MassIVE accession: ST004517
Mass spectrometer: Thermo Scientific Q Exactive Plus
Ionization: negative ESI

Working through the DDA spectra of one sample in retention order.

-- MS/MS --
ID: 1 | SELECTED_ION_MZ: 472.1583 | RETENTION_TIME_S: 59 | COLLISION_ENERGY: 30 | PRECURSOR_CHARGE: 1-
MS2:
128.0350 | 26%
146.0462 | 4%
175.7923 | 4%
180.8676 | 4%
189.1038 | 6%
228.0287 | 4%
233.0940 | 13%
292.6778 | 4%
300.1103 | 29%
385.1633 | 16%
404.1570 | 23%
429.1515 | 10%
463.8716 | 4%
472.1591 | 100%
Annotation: C20H22N7O7-; most likely C20H23N7O7 as [M-H]-. No structure assigned. Estimated probability 0.95.
Peaks:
472.1591 C20H22N7O7- precursor
429.1515 C19H21N6O6-
404.1570 C18H22N5O6-
385.1633 C18H21N6O4-
300.1103 C14H14N5O3-
189.1038 C11H13N2O-
128.0350 C5H6NO3-
Ranked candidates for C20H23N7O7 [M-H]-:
0.14 N=c1nc(O)c2c([nH]1)N=CC(CNc1ccc(C(=O)NC(CCC(=O)O)C(=O)O)cc1)N2CO
0.07 CN1C(=O)c2nc(N)nc(=O)n2CC1CNc1ccc(C(=O)NC(CCC(=O)O)C(=O)O)cc1
0.04 Nc1nc(O)c2c(n1)NC(CNc1ccc(C(=O)NC(CCC(=O)O)C(=O)O)cc1)CN2C=O
0.75 something else

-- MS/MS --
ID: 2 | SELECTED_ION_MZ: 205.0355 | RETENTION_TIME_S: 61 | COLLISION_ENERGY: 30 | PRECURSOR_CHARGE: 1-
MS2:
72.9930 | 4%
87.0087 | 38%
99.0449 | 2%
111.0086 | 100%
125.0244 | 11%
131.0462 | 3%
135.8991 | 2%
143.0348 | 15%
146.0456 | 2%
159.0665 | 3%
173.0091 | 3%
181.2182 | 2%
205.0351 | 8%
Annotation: The ion is C7H9O7-. Estimated probability 1.00.
Peaks:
205.0351 C7H9O7- precursor
143.0348 C6H7O4-
125.0244 C6H5O3-
111.0086 C5H3O3-
87.0087 C3H3O3-
72.9930 C2HO3-

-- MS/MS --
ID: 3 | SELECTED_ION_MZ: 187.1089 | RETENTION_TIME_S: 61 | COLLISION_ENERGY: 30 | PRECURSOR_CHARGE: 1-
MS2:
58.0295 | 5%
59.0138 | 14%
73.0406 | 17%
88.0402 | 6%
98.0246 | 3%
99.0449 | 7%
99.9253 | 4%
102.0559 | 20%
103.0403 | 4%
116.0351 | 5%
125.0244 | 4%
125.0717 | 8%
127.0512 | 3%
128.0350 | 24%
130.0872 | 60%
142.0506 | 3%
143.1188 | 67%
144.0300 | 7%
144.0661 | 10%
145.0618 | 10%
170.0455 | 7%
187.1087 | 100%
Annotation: C8H15N2O3-; most likely C8H16N2O3 as [M-H]-. No structure assigned. Class: Carboxylic acids and derivatives. Estimated probability 0.99.
Peaks:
187.1087 C8H15N2O3- precursor
145.0618 C5H9N2O3-
144.0661 C6H10NO3-
143.1188 C7H15N2O-
142.0506 C6H8NO3-
130.0872 C6H12NO2-
128.0350 C5H6NO3-
127.0512 C5H7N2O2-
125.0717 C6H9N2O-
116.0351 C4H6NO3-
103.0403 C4H7O3-
102.0559 C4H8NO2-
99.0449 C5H7O2-
98.0246 C4H4NO2-
88.0402 C3H6NO2-
73.0406 C2H5N2O-
59.0138 C2H3O2-
58.0295 C2H4NO-

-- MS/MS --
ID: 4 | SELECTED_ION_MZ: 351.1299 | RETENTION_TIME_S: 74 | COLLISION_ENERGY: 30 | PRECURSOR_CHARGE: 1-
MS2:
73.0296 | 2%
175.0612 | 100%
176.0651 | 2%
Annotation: The ion is C14H23O10-. Estimated probability 1.00.
Peaks:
175.0612 C7H11O5-

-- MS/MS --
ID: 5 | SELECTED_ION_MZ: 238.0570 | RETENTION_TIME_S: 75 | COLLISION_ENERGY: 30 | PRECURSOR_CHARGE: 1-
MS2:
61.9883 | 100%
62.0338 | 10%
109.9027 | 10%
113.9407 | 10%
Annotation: The ion is C7H12NO8-. Estimated probability 0.92.

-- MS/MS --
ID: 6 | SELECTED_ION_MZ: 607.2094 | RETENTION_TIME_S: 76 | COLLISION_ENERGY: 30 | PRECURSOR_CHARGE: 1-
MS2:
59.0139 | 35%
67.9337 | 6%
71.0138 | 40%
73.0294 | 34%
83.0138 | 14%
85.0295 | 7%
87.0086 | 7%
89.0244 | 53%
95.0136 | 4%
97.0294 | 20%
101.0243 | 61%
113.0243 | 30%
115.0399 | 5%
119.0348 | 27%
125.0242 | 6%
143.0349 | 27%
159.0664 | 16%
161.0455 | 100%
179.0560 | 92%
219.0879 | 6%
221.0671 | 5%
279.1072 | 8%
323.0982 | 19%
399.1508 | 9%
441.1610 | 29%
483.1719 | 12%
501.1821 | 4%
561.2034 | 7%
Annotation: The ion is C22H39O19-. Estimated probability 0.97.
Peaks:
561.2034 C21H37O17-
501.1821 C19H33O15-
483.1719 C19H31O14-
441.1610 C17H29O13-
399.1508 C15H27O12-
323.0982 C12H19O10-
221.0671 C8H13O7-
219.0879 C9H15O6-
179.0560 C6H11O6-
161.0455 C6H9O5-
159.0664 C7H11O4-
143.0349 C6H7O4-
125.0242 C6H5O3-
119.0348 C4H7O4-
115.0399 C5H7O3-
113.0243 C5H5O3-
101.0243 C4H5O3-
97.0294 C5H5O2-
95.0136 C5H3O2-
89.0244 C3H5O3-
87.0086 C3H3O3-
85.0295 C4H5O2-
83.0138 C4H3O2-
73.0294 C3H5O2-
71.0138 C3H3O2-
59.0139 C2H3O2-

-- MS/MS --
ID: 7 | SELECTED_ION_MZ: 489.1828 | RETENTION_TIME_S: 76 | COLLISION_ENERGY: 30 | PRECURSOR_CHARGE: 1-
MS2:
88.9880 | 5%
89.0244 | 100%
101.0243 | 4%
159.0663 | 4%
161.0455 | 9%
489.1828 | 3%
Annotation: Best ion formula, uncertain: C18H33O15-. Estimated probability 0.88.
Peaks:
489.1828 C18H33O15- precursor
161.0455 C6H9O5-
101.0243 C4H5O3-
89.0244 C3H5O3-
88.9880 C2HO4-

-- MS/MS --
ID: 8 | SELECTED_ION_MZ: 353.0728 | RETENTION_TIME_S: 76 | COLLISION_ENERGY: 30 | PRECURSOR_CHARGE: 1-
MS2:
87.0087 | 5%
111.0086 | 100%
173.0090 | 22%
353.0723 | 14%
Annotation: C12H17O12-; most likely C12H18O12 as [M-H]-. No structure assigned. Estimated probability 1.00.
Peaks:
353.0723 C12H17O12- precursor
173.0090 C6H5O6-
111.0086 C5H3O3-
87.0087 C3H3O3-

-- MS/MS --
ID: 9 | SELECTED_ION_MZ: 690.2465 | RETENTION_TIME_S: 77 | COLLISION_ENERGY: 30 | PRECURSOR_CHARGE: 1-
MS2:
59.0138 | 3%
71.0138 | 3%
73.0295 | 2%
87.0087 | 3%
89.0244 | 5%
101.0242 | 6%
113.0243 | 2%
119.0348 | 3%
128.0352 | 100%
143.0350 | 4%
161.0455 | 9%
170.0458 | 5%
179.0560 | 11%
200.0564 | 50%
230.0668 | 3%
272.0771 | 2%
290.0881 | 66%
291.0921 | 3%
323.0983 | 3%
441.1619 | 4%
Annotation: Best ion formula, uncertain: C26H44NO20-. Estimated probability 0.70.
Peaks:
290.0881 C11H16NO8-
200.0564 C8H10NO5-
179.0560 C6H11O6-
170.0458 C7H8NO4-
161.0455 C6H9O5-
128.0352 C5H6NO3-
101.0242 C4H5O3-
89.0244 C3H5O3-

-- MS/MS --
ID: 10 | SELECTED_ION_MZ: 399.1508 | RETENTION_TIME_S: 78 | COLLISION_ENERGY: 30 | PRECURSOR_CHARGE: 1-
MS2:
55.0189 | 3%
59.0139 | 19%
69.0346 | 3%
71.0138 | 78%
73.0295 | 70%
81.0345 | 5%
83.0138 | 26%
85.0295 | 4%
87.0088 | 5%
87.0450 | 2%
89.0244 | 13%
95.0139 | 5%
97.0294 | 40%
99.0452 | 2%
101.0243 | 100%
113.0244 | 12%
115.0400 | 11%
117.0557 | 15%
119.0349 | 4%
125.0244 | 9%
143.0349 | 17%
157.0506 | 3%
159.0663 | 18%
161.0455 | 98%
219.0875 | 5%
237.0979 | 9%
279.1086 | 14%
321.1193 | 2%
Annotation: C15H27O12-; most likely C15H28O12 as [M-H]-. No structure assigned. Estimated probability 0.98.
Peaks:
279.1086 C11H19O8-
237.0979 C9H17O7-
219.0875 C9H15O6-
161.0455 C6H9O5-
159.0663 C7H11O4-
143.0349 C6H7O4-
125.0244 C6H5O3-
119.0349 C4H7O4-
117.0557 C5H9O3-
115.0400 C5H7O3-
113.0244 C5H5O3-
101.0243 C4H5O3-
97.0294 C5H5O2-
95.0139 C5H3O2-
89.0244 C3H5O3-
87.0088 C3H3O3-
85.0295 C4H5O2-
83.0138 C4H3O2-
81.0345 C5H5O-
73.0295 C3H5O2-
71.0138 C3H3O2-
59.0139 C2H3O2-
Ranked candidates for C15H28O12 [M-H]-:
0.18 CC(O)COC1C(O)C(CO)OC(OC2C(CO)OC(O)C(O)C2O)C1O
0.04 CC(O)COCC1OC(OC2C(CO)OC(O)C(O)C2O)C(O)C(O)C1O (in silico)
0.04 OCCCOCC1OC(OC2C(CO)OC(O)C(O)C2O)C(O)C(O)C1O
0.03 CC(O)COC1C(OC2C(CO)OC(O)C(O)C2O)OC(CO)C(O)C1O
0.71 something else

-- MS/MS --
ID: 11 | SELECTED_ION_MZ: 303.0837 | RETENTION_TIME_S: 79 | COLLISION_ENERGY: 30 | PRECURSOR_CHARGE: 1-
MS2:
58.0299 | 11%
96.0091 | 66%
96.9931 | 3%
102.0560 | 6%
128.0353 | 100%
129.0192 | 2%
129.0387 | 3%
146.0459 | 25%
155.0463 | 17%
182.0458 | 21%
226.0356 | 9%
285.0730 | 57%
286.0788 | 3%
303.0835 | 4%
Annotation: [M-H]-, C11H16N2O8, CC(=O)NC(CC(=O)O)C(=O)NC(CCC(=O)O)C(=O)O, spaglumic acid [level 2].
Peaks:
303.0835 C11H15N2O8- precursor
285.0730 C11H13N2O7-
226.0356 C9H8NO6-
182.0458 C8H8NO4-
155.0463 C6H7N2O3-
146.0459 C5H8NO4-
129.0192 C5H5O4-
128.0353 C5H6NO3-
102.0560 C4H8NO2-
96.9931 C4HO3-
96.0091 C4H2NO2-
58.0299 C2H4NO-

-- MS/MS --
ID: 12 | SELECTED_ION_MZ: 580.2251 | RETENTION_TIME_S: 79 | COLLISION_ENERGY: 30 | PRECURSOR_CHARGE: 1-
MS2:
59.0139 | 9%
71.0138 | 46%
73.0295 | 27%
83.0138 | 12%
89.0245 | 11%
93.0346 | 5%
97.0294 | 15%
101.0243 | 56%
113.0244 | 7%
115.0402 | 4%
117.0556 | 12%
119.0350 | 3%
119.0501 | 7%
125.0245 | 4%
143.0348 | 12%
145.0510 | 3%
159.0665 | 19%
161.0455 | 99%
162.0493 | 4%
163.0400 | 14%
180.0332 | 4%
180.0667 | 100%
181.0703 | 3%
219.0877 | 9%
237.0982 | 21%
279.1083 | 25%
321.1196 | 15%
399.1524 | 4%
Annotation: Precursor ion composition C24H38NO15-; no structure assigned.
Peaks:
321.1196 C13H21O9-
279.1083 C11H19O8-
237.0982 C9H17O7-
219.0877 C9H15O6-
180.0667 C9H10NO3-
163.0400 C9H7O3-
161.0455 C6H9O5-
159.0665 C7H11O4-
143.0348 C6H7O4-
125.0245 C6H5O3-
119.0501 C8H7O-
117.0556 C5H9O3-
115.0402 C5H7O3-
113.0244 C5H5O3-
101.0243 C4H5O3-
97.0294 C5H5O2-
93.0346 C6H5O-
89.0245 C3H5O3-
83.0138 C4H3O2-
73.0295 C3H5O2-
71.0138 C3H3O2-
59.0139 C2H3O2-

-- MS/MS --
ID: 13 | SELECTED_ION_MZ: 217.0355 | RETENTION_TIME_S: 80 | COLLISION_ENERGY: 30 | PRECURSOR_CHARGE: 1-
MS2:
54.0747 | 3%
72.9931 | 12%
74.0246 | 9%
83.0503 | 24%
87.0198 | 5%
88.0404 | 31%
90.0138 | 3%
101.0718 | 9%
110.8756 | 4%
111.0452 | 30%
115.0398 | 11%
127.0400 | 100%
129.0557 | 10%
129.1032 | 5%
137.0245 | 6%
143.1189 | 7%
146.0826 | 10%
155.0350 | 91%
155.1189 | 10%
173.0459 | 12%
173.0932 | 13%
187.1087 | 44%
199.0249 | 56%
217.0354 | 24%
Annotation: C8H9O7-; most likely C8H10O7 as [M-H]-. No structure assigned. Estimated probability 0.95.
Peaks:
217.0354 C8H9O7- precursor
199.0249 C8H7O6-
173.0459 C7H9O5-
155.0350 C7H7O4-
137.0245 C7H5O3-
129.0557 C6H9O3-
127.0400 C6H7O3-
115.0398 C5H7O3-
111.0452 C6H7O2-
83.0503 C5H7O-
72.9931 C2HO3-
Ranked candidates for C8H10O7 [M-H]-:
0.10 1-hydroxypent-2-ene-1,2,5-tricarboxylic acid, O=C(O)CCC=C(C(=O)O)C(O)C(=O)O
0.06 O=C(O)CCC(CC(=O)C(=O)O)C(=O)O (in silico)
0.05 3-(carboxymethyl)-2-oxohexanedioic acid, O=C(O)CCC(CC(=O)O)C(=O)C(=O)O
0.03 O=C1CCC(CC(O)C(=O)O)(C(=O)O)O1 (in silico)
0.76 something else

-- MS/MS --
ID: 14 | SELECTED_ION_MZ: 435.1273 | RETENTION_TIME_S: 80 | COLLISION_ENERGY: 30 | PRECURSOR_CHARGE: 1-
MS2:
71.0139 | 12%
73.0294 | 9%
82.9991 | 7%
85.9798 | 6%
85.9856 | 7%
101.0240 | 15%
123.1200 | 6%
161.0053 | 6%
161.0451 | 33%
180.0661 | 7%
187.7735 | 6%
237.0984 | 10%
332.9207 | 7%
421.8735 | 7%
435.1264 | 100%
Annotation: The ion is C15H28ClO12-. This ion alone may not settle the call. Estimated probability 0.95.
Peaks:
435.1264 C15H28ClO12- precursor
237.0984 C9H17O7-
161.0451 C6H9O5-
101.0240 C4H5O3-
82.9991 H3O5-
73.0294 C3H5O2-
71.0139 C3H3O2-

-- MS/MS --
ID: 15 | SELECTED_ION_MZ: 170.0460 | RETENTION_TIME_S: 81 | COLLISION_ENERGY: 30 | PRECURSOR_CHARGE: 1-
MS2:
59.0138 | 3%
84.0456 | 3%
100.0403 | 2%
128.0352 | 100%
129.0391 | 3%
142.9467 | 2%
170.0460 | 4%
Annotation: The ion is C7H8NO4-. Estimated probability 1.00.
Peaks:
170.0460 C7H8NO4- precursor
128.0352 C5H6NO3-

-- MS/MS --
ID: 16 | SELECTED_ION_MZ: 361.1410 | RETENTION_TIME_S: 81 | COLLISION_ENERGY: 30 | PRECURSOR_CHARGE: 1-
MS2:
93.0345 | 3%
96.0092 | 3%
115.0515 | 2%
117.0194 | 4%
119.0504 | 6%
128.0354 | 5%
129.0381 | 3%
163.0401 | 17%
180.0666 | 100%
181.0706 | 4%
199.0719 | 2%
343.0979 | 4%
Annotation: The ion is C18H21N2O6-. Estimated probability 0.99.
Peaks:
180.0666 C9H10NO3-
163.0401 C9H7O3-
128.0354 C5H6NO3-
119.0504 C8H7O-

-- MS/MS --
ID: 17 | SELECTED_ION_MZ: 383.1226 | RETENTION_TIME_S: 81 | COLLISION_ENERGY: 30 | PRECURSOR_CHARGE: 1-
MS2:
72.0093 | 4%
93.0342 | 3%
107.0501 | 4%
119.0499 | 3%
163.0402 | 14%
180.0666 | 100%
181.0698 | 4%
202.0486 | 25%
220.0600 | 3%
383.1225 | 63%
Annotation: The ion is C18H20N2NaO6-. This ion alone may not settle the call. Estimated probability 0.97.
Peaks:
383.1225 C18H20N2NaO6- precursor
202.0486 C9H9NNaO3-
180.0666 C9H10NO3-
163.0402 C9H7O3-
72.0093 C2H2NO2-

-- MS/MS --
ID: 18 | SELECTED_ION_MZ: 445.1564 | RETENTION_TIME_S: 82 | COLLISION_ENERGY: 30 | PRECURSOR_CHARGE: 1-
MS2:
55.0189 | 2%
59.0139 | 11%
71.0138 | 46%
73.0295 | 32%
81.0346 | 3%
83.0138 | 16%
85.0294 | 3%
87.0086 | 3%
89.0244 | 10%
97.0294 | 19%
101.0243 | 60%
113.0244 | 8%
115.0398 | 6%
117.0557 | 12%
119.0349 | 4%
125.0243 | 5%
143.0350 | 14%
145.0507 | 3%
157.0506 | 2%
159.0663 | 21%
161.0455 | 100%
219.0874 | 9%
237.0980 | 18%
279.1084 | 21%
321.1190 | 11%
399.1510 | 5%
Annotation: The ion is C16H29O14-. Estimated probability 0.99.
Peaks:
399.1510 C15H27O12-
321.1190 C13H21O9-
279.1084 C11H19O8-
237.0980 C9H17O7-
219.0874 C9H15O6-
161.0455 C6H9O5-
159.0663 C7H11O4-
143.0350 C6H7O4-
125.0243 C6H5O3-
119.0349 C4H7O4-
117.0557 C5H9O3-
115.0398 C5H7O3-
113.0244 C5H5O3-
101.0243 C4H5O3-
97.0294 C5H5O2-
89.0244 C3H5O3-
83.0138 C4H3O2-
73.0295 C3H5O2-
71.0138 C3H3O2-
59.0139 C2H3O2-

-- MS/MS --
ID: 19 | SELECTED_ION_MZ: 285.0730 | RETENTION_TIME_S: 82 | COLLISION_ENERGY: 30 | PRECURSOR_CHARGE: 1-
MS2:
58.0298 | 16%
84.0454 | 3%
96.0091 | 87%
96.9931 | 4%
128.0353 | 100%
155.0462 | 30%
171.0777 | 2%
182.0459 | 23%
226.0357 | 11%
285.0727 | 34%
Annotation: The ion is C11H13N2O7-. Estimated probability 1.00.
Peaks:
285.0727 C11H13N2O7- precursor
226.0357 C9H8NO6-
182.0459 C8H8NO4-
155.0462 C6H7N2O3-
128.0353 C5H6NO3-
96.0091 C4H2NO2-
58.0298 C2H4NO-

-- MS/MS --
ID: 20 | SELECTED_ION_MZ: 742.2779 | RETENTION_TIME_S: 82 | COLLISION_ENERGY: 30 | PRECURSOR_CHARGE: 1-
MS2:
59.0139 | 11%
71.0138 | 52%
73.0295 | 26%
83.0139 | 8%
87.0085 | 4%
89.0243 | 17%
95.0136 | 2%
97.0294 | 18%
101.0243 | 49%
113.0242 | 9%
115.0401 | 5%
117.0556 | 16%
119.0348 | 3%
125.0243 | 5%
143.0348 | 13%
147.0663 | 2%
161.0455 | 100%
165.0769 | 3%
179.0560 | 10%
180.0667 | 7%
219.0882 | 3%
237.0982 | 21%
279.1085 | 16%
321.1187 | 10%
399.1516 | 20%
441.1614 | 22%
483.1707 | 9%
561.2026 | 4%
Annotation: Best ion formula, uncertain: C30H48NO20-. Estimated probability 0.55.
Peaks:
483.1707 C19H31O14-
441.1614 C17H29O13-
399.1516 C15H27O12-
321.1187 C13H21O9-
279.1085 C11H19O8-
237.0982 C9H17O7-
180.0667 C9H10NO3-
179.0560 C6H11O6-
161.0455 C6H9O5-
143.0348 C6H7O4-
125.0243 C6H5O3-
117.0556 C5H9O3-
115.0401 C5H7O3-
113.0242 C5H5O3-
101.0243 C4H5O3-
97.0294 C5H5O2-
89.0243 C3H5O3-
87.0085 C3H3O3-
83.0139 C4H3O2-
73.0295 C3H5O2-
71.0138 C3H3O2-
59.0139 C2H3O2-
